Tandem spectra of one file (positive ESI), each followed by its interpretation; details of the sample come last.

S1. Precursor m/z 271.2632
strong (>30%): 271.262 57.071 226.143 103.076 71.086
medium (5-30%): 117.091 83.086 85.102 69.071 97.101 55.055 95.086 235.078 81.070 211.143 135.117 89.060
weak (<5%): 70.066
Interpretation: C17H35O2+; most likely C17H34O2 as [M+H]+. No structure assigned. Confidence 0.99. RT 982 s.
Candidates for C17H34O2 [M+H]+, with the chance of each: Methyl hexadecanoate, CCCCCCCCCCCCCCCC(=O)OC: 10%; other: 90%
Fragment ions: 55.055 C4H7+; 57.071 C4H9+; 69.071 C5H9+; 71.086 C5H11+; 81.070 C6H9+; 83.086 C6H11+; 85.102 C6H13+; 95.086 C7H11+; 97.101 C7H13+; 103.076 C5H11O2+; 117.091 C6H13O2+; 135.117 C10H15+; 271.262 C17H35O2+ (precursor)

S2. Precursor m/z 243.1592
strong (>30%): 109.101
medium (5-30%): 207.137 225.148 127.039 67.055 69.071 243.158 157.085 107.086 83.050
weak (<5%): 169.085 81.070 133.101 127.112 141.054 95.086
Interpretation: C13H23O4+; most likely C13H22O4 as [M+H]+. No structure assigned. Confidence 0.92. RT 982 s.
Fragment ions: 67.055 C5H7+; 69.071 C5H9+; 81.070 C6H9+; 83.050 C5H7O+; 95.086 C7H11+; 107.086 C8H11+; 109.101 C8H13+; 127.039 C6H7O3+; 127.112 C8H15O+; 133.101 C10H13+; 141.054 C7H9O3+; 157.085 C8H13O3+ loss of C5H10O; 169.085 C9H13O3+ loss of C4H10O; 207.137 C13H19O2+ loss of 2 H2O; 225.148 C13H21O3+ loss of H2O; 243.158 C13H23O4+ (precursor)

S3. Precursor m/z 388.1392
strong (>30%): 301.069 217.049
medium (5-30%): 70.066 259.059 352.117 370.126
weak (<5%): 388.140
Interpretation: C20H22NO7+; most likely C20H21NO7 as [M+H]+. No structure assigned. Confidence 0.78. RT 983 s.
Fragment ions: 70.066 C4H8N+; 217.049 C12H9O4+; 259.059 C14H11O5+; 301.069 C16H13O6+ loss of C4H9NO; 352.117 C20H18NO5+ loss of 2 H2O; 370.126 C20H20NO6+ loss of H2O; 388.140 C20H22NO7+ (precursor)

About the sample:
Species: Streptomyces coelicolor
MS platform: Diones UltiMate 3000
Preparation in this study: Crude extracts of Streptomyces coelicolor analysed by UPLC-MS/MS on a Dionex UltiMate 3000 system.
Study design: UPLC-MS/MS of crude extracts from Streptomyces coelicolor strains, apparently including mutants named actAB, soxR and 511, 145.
Title: Streptomyces data August 2019
